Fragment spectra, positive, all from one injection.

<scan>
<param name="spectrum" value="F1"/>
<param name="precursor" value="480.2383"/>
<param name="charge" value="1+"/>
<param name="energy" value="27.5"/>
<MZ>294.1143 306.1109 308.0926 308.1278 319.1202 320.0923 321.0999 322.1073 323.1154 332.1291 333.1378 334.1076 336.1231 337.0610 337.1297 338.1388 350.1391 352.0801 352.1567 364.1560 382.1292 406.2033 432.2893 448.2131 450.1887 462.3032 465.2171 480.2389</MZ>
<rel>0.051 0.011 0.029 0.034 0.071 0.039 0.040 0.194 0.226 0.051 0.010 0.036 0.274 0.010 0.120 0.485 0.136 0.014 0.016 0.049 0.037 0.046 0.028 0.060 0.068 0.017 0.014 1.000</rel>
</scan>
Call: Ion formula C28H34NO6+; adduct and structure open. Estimated probability 0.97.
Peak assignments: 308.0926 C18H14NO4+ (C10H20O2 lost); 308.1278 C19H18NO3+ (C9H16O3 lost); 319.1202 C20H17NO3+•; 320.0923 C19H14NO4+ (C9H20O2 lost); 322.1073 C19H16NO4+ (C9H18O2 lost); 323.1154 C19H17NO4+•; 332.1291 C21H18NO3+ (C7H16O3 lost); 334.1076 C20H16NO4+ (C8H18O2 lost); 336.1231 C20H18NO4+ (C8H16O2 lost); 337.1297 C20H19NO4+•; 338.1388 C20H20NO4+ (C8H14O2 lost); 350.1391 C21H20NO4+ (C7H14O2 lost); 364.1560 C22H22NO4+ (C6H12O2 lost); 382.1292 C21H20NO6+ (C7H14 lost); 406.2033 C25H28NO4+ (C3H6O2 lost); 448.2131 C27H30NO5+ (CH4O lost); 480.2389 C28H34NO6+ precursor

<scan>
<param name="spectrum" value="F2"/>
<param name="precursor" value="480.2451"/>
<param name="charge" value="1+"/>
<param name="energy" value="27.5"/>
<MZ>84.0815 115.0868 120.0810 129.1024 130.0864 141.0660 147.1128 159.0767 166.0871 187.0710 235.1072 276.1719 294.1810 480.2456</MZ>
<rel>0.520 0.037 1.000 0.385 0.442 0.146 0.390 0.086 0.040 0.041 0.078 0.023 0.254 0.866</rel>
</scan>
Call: C22H34N5O7+; most likely C22H33N5O7 as [M+H]+. No structure assigned. Estimated probability 0.99.
Peak assignments: 84.0815 C5H10N+; 120.0810 C8H10N+; 129.1024 C6H13N2O+; 130.0864 C6H12NO2+; 141.0660 C6H9N2O2+; 147.1128 C6H15N2O2+; 159.0767 C6H11N2O3+; 166.0871 C9H12NO2+; 187.0710 C7H11N2O4+; 235.1072 C12H15N2O3+; 294.1810 C15H24N3O3+ (C7H10N2O4 lost); 480.2456 C22H34N5O7+ precursor

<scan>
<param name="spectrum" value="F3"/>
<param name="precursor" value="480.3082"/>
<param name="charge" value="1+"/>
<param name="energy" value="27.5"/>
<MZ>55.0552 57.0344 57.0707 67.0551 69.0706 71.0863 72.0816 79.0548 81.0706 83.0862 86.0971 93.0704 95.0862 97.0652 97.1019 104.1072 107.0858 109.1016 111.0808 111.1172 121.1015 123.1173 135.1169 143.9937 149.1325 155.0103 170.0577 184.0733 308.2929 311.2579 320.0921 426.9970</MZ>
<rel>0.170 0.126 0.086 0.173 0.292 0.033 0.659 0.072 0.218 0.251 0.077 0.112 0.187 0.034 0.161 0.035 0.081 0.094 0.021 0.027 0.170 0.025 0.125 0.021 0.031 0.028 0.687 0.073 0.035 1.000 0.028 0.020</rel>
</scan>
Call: C23H47NO7P+; most likely C23H46NO7P as [M+H]+. No structure assigned. Estimated probability 0.99.
Peak assignments: 55.0552 C4H7+; 57.0344 C3H5O+; 57.0707 C4H9+; 67.0551 C5H7+; 69.0706 C5H9+; 72.0816 C4H10N+; 79.0548 C6H7+; 81.0706 C6H9+; 83.0862 C6H11+; 86.0971 C5H12N+; 93.0704 C7H9+; 95.0862 C7H11+; 97.1019 C7H13+; 107.0858 C8H11+; 109.1016 C8H13+; 121.1015 C9H13+; 135.1169 C10H15+; 170.0577 C4H13NO4P+; 184.0733 C5H15NO4P+; 311.2579 C19H35O3+ (C4H12NO4P lost)

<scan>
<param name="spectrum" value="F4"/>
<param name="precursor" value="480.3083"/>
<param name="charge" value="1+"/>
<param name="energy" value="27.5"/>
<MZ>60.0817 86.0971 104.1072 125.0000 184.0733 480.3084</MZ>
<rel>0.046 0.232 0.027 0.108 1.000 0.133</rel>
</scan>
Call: Level 3: LPC 15:1 | C23H46NO7P | [M+H]+.
Peak assignments: 60.0817 C3H10N+; 86.0971 C5H12N+; 125.0000 C2H6O4P+; 184.0733 C5H15NO4P+; 480.3084 C23H47NO7P+ precursor

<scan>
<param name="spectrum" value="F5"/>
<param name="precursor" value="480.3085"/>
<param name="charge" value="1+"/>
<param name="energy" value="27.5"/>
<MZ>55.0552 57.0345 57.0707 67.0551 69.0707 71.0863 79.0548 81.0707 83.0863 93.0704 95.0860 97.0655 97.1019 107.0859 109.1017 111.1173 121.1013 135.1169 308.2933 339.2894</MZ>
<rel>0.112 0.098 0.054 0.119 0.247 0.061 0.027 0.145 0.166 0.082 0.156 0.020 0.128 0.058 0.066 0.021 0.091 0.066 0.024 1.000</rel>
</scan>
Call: Level 3: LPE 18:1 | C23H46NO7P | [M+H]+.
Peak assignments: 55.0552 C4H7+; 57.0345 C3H5O+; 57.0707 C4H9+; 67.0551 C5H7+; 69.0707 C5H9+; 71.0863 C5H11+; 81.0707 C6H9+; 83.0863 C6H11+; 93.0704 C7H9+; 95.0860 C7H11+; 97.1019 C7H13+; 107.0859 C8H11+; 109.1017 C8H13+; 121.1013 C9H13+; 135.1169 C10H15+; 339.2894 C21H39O3+ (C2H8NO4P lost)

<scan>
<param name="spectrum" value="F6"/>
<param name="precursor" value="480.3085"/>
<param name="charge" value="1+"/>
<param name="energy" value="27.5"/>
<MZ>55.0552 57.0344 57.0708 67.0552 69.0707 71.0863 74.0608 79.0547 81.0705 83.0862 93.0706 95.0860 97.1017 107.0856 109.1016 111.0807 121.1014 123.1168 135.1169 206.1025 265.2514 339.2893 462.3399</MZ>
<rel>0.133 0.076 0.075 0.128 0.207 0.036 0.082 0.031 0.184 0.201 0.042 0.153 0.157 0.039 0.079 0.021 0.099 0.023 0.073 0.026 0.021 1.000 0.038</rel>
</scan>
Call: LPE 18:1, C23H46NO7P, [M+H]+; lysophosphatidylethanolamine by its class-specific fragments. The chain is known only by its carbons and double bonds.
Peak assignments: 55.0552 C4H7+; 57.0344 C3H5O+; 57.0708 C4H9+; 67.0552 C5H7+; 69.0707 C5H9+; 74.0608 C3H8NO+; 81.0705 C6H9+; 83.0862 C6H11+; 93.0706 C7H9+; 95.0860 C7H11+; 97.1017 C7H13+; 109.1016 C8H13+; 121.1014 C9H13+; 135.1169 C10H15+; 339.2893 C21H39O3+ (C2H8NO4P lost)

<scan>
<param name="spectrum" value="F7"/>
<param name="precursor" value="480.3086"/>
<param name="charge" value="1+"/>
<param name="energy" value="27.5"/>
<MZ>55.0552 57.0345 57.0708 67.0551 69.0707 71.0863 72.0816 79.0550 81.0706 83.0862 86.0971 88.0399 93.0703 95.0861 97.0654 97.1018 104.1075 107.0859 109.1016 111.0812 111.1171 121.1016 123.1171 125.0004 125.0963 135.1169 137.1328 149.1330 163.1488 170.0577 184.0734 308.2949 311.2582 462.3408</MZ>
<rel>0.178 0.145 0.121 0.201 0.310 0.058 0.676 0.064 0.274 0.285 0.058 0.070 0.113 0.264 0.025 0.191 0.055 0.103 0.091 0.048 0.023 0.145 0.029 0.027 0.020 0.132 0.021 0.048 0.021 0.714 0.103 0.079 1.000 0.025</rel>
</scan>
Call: C23H47NO7P+; most likely C23H46NO7P as [M+H]+. No structure assigned. Estimated probability 0.99.
Peak assignments: 55.0552 C4H7+; 57.0345 C3H5O+; 57.0708 C4H9+; 67.0551 C5H7+; 69.0707 C5H9+; 71.0863 C5H11+; 72.0816 C4H10N+; 79.0550 C6H7+; 81.0706 C6H9+; 83.0862 C6H11+; 86.0971 C5H12N+; 88.0399 C3H6NO2+; 93.0703 C7H9+; 95.0861 C7H11+; 97.1018 C7H13+; 104.1075 C5H14NO+; 107.0859 C8H11+; 109.1016 C8H13+; 111.0812 C7H11O+; 121.1016 C9H13+; 135.1169 C10H15+; 149.1330 C11H17+; 170.0577 C4H13NO4P+; 184.0734 C5H15NO4P+; 308.2949 C20H38NO+ (C3H9O6P lost); 311.2582 C19H35O3+ (C4H12NO4P lost)

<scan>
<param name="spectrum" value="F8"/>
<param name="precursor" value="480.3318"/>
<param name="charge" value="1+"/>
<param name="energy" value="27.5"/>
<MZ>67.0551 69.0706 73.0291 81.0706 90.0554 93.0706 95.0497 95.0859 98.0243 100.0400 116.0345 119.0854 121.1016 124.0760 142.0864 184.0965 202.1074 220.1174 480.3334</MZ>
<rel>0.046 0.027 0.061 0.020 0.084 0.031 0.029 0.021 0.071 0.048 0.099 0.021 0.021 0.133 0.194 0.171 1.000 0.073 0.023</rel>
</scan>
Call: Ion formula C27H46NO6+; adduct and structure open. Estimated probability 1.00.
Peak assignments: 67.0551 C5H7+; 73.0291 C3H5O2+; 90.0554 C3H8NO2+; 98.0243 C4H4NO2+; 100.0400 C4H6NO2+; 116.0345 C4H6NO3+; 124.0760 C7H10NO+; 142.0864 C7H12NO2+; 184.0965 C9H14NO3+; 202.1074 C9H16NO4+; 220.1174 C9H18NO5+; 480.3334 C27H46NO6+ precursor

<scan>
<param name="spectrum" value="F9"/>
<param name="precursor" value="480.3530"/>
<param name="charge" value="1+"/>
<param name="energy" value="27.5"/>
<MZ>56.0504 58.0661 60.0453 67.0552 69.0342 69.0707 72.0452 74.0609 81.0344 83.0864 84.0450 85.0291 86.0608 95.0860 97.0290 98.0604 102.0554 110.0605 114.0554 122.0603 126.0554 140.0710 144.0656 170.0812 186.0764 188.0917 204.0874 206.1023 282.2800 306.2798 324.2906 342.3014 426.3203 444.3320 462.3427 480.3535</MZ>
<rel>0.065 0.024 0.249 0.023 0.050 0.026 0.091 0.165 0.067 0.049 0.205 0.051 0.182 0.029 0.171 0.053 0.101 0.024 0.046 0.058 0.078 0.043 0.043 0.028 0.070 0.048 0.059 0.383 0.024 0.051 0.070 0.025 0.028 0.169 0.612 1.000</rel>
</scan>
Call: C24H50NO8+; most likely C24H49NO8 as [M+H]+. No structure assigned. Estimated probability 0.91.
Peak assignments: 56.0504 C3H6N+; 60.0453 C2H6NO+; 69.0342 C4H5O+; 69.0707 C5H9+; 72.0452 C3H6NO+; 74.0609 C3H8NO+; 81.0344 C5H5O+; 83.0864 C6H11+; 84.0450 C4H6NO+; 85.0291 C4H5O2+; 86.0608 C4H8NO+; 95.0860 C7H11+; 97.0290 C5H5O2+; 98.0604 C5H8NO+; 102.0554 C4H8NO2+; 114.0554 C5H8NO2+; 122.0603 C7H8NO+; 126.0554 C6H8NO2+; 140.0710 C7H10NO2+; 144.0656 C6H10NO3+; 170.0812 C8H12NO3+; 186.0764 C8H12NO4+; 188.0917 C8H14NO4+; 204.0874 C8H14NO5+; 206.1023 C8H16NO5+; 342.3014 C20H40NO3+ (C4H10O5 lost); 426.3203 C24H44NO5+ (3 H2O lost); 444.3320 C24H46NO6+ (2 H2O lost); 462.3427 C24H48NO7+ (H2O lost); 480.3535 C24H50NO8+ precursor

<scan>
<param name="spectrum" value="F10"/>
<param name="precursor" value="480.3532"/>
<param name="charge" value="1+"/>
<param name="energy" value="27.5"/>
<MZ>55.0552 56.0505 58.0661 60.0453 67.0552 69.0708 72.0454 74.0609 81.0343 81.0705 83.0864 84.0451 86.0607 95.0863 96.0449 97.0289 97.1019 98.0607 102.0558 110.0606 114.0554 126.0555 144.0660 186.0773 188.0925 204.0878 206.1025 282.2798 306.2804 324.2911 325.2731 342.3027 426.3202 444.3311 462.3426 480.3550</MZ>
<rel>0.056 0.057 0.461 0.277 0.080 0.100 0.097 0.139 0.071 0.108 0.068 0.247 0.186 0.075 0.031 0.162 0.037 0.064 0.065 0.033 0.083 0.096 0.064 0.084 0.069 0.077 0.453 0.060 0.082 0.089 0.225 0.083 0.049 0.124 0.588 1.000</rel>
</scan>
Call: C24H50NO8+; most likely C24H49NO8 as [M+H]+. No structure assigned. Estimated probability 0.90.
Peak assignments: 55.0552 C4H7+; 58.0661 C3H8N+; 60.0453 C2H6NO+; 67.0552 C5H7+; 69.0708 C5H9+; 72.0454 C3H6NO+; 74.0609 C3H8NO+; 81.0343 C5H5O+; 81.0705 C6H9+; 83.0864 C6H11+; 84.0451 C4H6NO+; 86.0607 C4H8NO+; 95.0863 C7H11+; 96.0449 C5H6NO+; 97.0289 C5H5O2+; 97.1019 C7H13+; 98.0607 C5H8NO+; 102.0558 C4H8NO2+; 110.0606 C6H8NO+; 114.0554 C5H8NO2+; 126.0555 C6H8NO2+; 144.0660 C6H10NO3+; 188.0925 C8H14NO4+; 206.1025 C8H16NO5+; 282.2798 C18H36NO+ (C6H14O7 lost); 426.3202 C24H44NO5+ (3 H2O lost); 444.3311 C24H46NO6+ (2 H2O lost); 462.3426 C24H48NO7+ (H2O lost); 480.3550 C24H50NO8+ precursor

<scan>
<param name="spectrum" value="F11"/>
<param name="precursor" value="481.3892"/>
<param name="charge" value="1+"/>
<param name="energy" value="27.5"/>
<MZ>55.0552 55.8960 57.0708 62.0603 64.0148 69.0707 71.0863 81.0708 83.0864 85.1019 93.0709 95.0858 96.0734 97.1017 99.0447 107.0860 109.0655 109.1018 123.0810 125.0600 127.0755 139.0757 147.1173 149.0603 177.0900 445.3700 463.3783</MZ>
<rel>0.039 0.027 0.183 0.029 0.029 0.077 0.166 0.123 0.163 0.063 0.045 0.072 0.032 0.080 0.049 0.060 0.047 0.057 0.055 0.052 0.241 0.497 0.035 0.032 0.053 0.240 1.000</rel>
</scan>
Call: Ion C29H53O5+; neutral C29H52O5, RDBE 4; structure open.
Peak assignments: 57.0708 C4H9+; 69.0707 C5H9+; 71.0863 C5H11+; 81.0708 C6H9+; 83.0864 C6H11+; 85.1019 C6H13+; 93.0709 C7H9+; 95.0858 C7H11+; 97.1017 C7H13+; 99.0447 C5H7O2+; 107.0860 C8H11+; 109.0655 C7H9O+; 109.1018 C8H13+; 123.0810 C8H11O+; 125.0600 C7H9O2+; 127.0755 C7H11O2+; 139.0757 C8H11O2+; 463.3783 C29H51O4+ (H2O lost)

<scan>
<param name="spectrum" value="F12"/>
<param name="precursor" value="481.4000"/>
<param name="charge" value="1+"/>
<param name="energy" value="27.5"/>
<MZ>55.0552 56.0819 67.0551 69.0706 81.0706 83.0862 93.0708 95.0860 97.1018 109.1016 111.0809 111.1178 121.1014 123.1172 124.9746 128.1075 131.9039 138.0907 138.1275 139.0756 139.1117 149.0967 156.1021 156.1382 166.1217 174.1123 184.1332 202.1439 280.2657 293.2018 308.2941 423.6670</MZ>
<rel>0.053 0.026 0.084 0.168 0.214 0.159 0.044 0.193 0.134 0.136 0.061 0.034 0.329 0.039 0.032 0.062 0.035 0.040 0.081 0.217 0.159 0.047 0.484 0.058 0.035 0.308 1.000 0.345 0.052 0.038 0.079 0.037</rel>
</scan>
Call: Ion formula C28H53N2O4+; adduct and structure open. Estimated probability 0.97.
Peak assignments: 55.0552 C4H7+; 67.0551 C5H7+; 69.0706 C5H9+; 81.0706 C6H9+; 83.0862 C6H11+; 93.0708 C7H9+; 95.0860 C7H11+; 97.1018 C7H13+; 109.1016 C8H13+; 111.0809 C7H11O+; 121.1014 C9H13+; 128.1075 C7H14NO+; 138.0907 C8H12NO+; 138.1275 C9H16N+; 139.0756 C8H11O2+; 139.1117 C9H15O+; 149.0967 C10H13O+; 156.1021 C8H14NO2+; 156.1382 C9H18NO+; 174.1123 C8H16NO3+; 184.1332 C10H18NO2+; 202.1439 C10H20NO3+; 308.2941 C20H38NO+ (C8H15NO3 lost)

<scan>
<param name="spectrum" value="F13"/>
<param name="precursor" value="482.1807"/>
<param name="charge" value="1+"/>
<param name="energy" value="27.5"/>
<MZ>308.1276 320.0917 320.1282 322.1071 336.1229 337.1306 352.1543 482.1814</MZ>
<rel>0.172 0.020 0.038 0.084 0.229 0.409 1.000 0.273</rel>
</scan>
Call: Formula only (level 4): ion C26H28NO8+; adduct uncertain.
Peak assignments: 308.1276 C19H18NO3+ (C7H10O5 lost); 322.1071 C19H16NO4+ (C7H12O4 lost); 336.1229 C20H18NO4+ (C6H10O4 lost); 337.1306 C20H19NO4+•; 352.1543 C21H22NO4+ (C5H6O4 lost); 482.1814 C26H28NO8+ precursor

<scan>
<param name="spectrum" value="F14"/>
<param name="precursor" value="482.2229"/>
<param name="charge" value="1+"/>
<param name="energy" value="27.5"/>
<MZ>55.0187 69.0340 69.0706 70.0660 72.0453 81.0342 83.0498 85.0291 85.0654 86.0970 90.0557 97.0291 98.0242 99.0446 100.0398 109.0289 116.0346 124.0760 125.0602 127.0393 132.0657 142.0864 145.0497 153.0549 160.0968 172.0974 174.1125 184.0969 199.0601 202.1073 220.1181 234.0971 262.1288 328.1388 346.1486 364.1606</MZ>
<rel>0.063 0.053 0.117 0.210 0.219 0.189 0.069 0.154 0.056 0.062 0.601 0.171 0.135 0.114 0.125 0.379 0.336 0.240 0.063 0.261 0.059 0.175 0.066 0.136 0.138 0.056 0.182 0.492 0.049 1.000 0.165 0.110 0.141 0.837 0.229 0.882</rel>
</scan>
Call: C20H36NO12+; most likely C20H35NO12 as [M+H]+. No structure assigned. Estimated probability 0.90.
Peak assignments: 55.0187 C3H3O+; 69.0340 C4H5O+; 69.0706 C5H9+; 70.0660 C4H8N+; 72.0453 C3H6NO+; 81.0342 C5H5O+; 83.0498 C5H7O+; 85.0291 C4H5O2+; 85.0654 C5H9O+; 86.0970 C5H12N+; 90.0557 C3H8NO2+; 97.0291 C5H5O2+; 98.0242 C4H4NO2+; 99.0446 C5H7O2+; 100.0398 C4H6NO2+; 109.0289 C6H5O2+; 116.0346 C4H6NO3+; 124.0760 C7H10NO+; 125.0602 C7H9O2+; 127.0393 C6H7O3+; 132.0657 C5H10NO3+; 142.0864 C7H12NO2+; 145.0497 C6H9O4+; 153.0549 C8H9O3+; 160.0968 C7H14NO3+; 172.0974 C8H14NO3+; 174.1125 C8H16NO3+; 184.0969 C9H14NO3+; 199.0601 C9H11O5+; 202.1073 C9H16NO4+; 220.1181 C9H18NO5+; 234.0971 C9H16NO6+; 262.1288 C11H20NO6+; 346.1486 C15H24NO8+ (C5H12O4 lost); 364.1606 C15H26NO9+ (C5H10O3 lost)

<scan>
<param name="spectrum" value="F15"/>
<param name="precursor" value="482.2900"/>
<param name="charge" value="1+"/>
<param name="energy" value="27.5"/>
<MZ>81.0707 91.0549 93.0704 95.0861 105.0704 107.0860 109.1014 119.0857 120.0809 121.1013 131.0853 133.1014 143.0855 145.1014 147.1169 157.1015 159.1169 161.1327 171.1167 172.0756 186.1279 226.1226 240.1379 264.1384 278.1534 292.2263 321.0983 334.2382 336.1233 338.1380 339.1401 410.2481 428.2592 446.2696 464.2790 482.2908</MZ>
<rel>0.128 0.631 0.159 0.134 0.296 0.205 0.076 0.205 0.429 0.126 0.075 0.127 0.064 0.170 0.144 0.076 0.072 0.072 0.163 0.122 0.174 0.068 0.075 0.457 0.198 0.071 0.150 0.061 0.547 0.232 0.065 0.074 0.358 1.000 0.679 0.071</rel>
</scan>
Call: The ion is best explained as C29H40NO5+.
Peak assignments: 81.0707 C6H9+; 91.0549 C7H7+; 93.0704 C7H9+; 95.0861 C7H11+; 105.0704 C8H9+; 107.0860 C8H11+; 109.1014 C8H13+; 119.0857 C9H11+; 120.0809 C8H10N+; 121.1013 C9H13+; 131.0853 C10H11+; 133.1014 C10H13+; 143.0855 C11H11+; 145.1014 C11H13+; 147.1169 C11H15+; 157.1015 C12H13+; 159.1169 C12H15+; 161.1327 C12H17+; 171.1167 C13H15+; 172.0756 C11H10NO+; 186.1279 C13H16N+; 226.1226 C15H16NO+; 240.1379 C16H18NO+; 264.1384 C18H18NO+; 278.1534 C19H20NO+; 292.2263 C18H30NO2+ (C11H10O3 lost); 334.2382 C20H32NO3+ (C9H8O2 lost); 338.1380 C20H20NO4+ (C9H20O lost); 410.2481 C29H32NO+ (H8O4 lost); 428.2592 C29H34NO2+ (3 H2O lost); 446.2696 C29H36NO3+ (2 H2O lost); 464.2790 C29H38NO4+ (H2O lost); 482.2908 C29H40NO5+ precursor

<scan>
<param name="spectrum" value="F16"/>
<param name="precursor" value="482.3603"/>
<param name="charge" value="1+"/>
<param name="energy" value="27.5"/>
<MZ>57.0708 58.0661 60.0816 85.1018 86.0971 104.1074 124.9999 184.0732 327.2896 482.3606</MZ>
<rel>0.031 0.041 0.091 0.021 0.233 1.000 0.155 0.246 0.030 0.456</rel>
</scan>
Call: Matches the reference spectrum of LPC O-16:0: C24H52NO6P, ion [M+H]+.
Peak assignments: 57.0708 C4H9+; 60.0816 C3H10N+; 85.1018 C6H13+; 86.0971 C5H12N+; 104.1074 C5H14NO+; 124.9999 C2H6O4P+; 184.0732 C5H15NO4P+; 482.3606 C24H53NO6P+ precursor

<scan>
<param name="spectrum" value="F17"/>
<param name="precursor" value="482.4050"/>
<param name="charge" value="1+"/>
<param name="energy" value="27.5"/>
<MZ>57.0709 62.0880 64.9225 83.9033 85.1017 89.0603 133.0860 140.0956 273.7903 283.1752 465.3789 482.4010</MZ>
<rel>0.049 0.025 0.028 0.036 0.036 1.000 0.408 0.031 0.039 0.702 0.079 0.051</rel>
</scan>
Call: C25H56NO7+; most likely C25H52O7 as [M+NH4]+. No structure assigned. Estimated probability 0.90.
Peak assignments: 57.0709 C4H9+; 283.1752 C12H27O7+ (C13H29N lost); 465.3789 C25H53O7+ (NH3 lost); 482.4010 C25H56NO7+ precursor
Candidates for C25H52O7 [M+NH4]+, with the chance of each: CCCCCCCCCCCCCOCCOCCOCCOCCOCCOCCO (28%); CCCCCCCCCCCC(C)OCCOCCOCCOCCOCCOCCO (in silico) (6%); other (66%)

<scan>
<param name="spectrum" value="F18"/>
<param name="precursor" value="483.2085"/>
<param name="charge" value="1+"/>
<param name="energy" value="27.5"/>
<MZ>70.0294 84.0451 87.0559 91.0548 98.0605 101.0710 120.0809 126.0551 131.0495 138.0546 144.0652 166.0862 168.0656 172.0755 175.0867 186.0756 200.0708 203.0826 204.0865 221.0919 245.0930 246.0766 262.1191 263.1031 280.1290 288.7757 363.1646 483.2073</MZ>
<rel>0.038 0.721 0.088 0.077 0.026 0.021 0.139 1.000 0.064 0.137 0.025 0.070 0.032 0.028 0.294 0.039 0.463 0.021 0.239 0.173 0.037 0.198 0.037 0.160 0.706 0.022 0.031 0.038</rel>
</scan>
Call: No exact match. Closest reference: Aspartylglycosamine, CC(=O)NC1C(NC(=O)CC(N)C(=O)O)OC(CO)C(O)C1O ([M+H]+ 336.1401), shifted by +147.0684 (+C9H9NO). (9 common, 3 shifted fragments) Ion C21H31N4O9+, neutral C21H30N4O9. The formula is firmer than the structure.
Peak assignments: 84.0451 C4H6NO+; 87.0559 C3H7N2O+; 98.0605 C5H8NO+; 126.0551 C6H8NO2+; 138.0546 C7H8NO2+; 144.0652 C6H10NO3+; 168.0656 C8H10NO3+; 186.0756 C8H12NO4+; 204.0865 C8H14NO5+; 221.0919 C11H13N2O3+; 263.1031 C13H15N2O4+; 280.1290 C13H18N3O4+; 483.2073 C21H31N4O9+ precursor

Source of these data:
Organism listed for the study: Coptis chinensis
Mass spectrometer: Q Exactive
Study: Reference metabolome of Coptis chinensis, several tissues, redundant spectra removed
